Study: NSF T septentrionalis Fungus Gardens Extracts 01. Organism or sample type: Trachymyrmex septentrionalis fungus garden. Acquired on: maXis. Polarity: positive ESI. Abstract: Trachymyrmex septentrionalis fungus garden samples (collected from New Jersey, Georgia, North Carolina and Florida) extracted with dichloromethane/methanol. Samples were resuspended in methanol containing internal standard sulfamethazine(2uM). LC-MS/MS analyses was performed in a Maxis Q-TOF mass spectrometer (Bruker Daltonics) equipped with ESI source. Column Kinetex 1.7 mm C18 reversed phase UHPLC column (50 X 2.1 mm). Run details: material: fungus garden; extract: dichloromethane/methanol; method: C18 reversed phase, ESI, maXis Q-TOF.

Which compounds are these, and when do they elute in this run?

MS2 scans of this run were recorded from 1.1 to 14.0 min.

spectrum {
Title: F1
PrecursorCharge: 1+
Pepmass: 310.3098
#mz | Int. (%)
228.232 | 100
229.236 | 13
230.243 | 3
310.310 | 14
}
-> Ion C20H40NO+, likely [M+H]+ of C20H39NO; structure open. tR 8.5 min.
Possible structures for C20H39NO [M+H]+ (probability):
  0.46 N-cyclohexyltetradecanamide, CCCCCCCCCCCCCC(=O)NC1CCCCC1
  0.54 not listed

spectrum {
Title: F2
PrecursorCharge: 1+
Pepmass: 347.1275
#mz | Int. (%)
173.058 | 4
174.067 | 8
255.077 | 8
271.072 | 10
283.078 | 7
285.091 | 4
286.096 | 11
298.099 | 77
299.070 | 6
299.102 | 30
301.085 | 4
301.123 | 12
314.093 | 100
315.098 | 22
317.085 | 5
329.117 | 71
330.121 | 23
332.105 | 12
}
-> Fragments: 329.117 C22H17O3+, 301.123 C21H17O2+, 299.070 C20H11O3+. Ion C22H19O4+, likely [M+H]+ of C22H18O4; structure open. tR 6.9 min.
Possible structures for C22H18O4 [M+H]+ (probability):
  0.21 Nodulisporin B, COc1cccc2ccc(-c3ccc4cccc(OC)c4c3O)c(O)c12
  0.08 COc1ccc2c(-c3c(O)ccc4cc(OC)ccc34)c(O)ccc2c1
  0.04 COc1ccc2ccc(O)c(-c3c(O)ccc4ccc(OC)cc34)c2c1
  0.67 not listed

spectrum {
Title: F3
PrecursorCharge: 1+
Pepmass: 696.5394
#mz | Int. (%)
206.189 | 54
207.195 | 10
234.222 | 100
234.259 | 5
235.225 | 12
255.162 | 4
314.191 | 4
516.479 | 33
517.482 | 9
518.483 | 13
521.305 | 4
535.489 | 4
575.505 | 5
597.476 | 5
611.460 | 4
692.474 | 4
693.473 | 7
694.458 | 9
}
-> Ion C40H74NO8+, likely [M+H]+ of C40H73NO8; structure open. Likely class: Sphingolipids. tR 9.6 min.

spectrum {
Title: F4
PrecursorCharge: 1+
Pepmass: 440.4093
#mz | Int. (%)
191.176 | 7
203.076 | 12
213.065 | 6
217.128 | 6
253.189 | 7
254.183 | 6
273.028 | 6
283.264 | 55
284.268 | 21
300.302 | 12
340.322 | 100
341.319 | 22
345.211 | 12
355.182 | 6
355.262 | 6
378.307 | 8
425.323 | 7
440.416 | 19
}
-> The ion is C27H54NO3+. tR 7.4 min.

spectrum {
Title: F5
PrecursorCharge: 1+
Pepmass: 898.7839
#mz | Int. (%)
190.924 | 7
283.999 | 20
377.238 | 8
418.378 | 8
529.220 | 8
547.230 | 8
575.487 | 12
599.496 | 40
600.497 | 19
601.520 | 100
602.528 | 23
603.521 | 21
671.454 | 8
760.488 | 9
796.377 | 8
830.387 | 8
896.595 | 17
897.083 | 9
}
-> The ion is C57H104NO6+. tR 9.4 min.

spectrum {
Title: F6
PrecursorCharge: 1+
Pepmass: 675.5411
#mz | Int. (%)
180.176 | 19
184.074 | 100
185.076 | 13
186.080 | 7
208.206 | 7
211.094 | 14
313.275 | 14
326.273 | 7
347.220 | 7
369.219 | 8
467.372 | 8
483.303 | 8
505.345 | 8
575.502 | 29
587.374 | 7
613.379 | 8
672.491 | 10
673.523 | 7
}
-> Fragments are those of a sphingomyelin. Mass fits SM 32:1;O2, C37H75N2O6P, as [M+H]+. tR 9.5 min.

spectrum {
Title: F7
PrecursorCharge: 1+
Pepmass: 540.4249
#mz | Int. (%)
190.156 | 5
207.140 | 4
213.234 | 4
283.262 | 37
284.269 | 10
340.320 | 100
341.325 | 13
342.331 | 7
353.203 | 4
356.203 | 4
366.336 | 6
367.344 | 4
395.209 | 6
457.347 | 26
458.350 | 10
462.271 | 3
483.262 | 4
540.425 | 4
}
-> Main product ions: 366.336 C23H44NO2+, 340.320 C21H42NO2+, 283.262 C18H35O2+. The ion is C31H58NO6+. tR 7.6 min.

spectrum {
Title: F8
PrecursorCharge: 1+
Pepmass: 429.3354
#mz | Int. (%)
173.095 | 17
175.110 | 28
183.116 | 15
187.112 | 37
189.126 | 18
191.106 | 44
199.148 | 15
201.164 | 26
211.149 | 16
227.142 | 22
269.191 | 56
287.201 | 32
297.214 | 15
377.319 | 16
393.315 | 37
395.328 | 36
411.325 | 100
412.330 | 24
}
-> Peaks explained: 411.325 C28H43O2+, 393.315 C28H41O+, 191.106 C12H15O2+. Ion C28H45O3+, likely [M+H]+ of C28H44O3; structure open. tR 8.9 min.
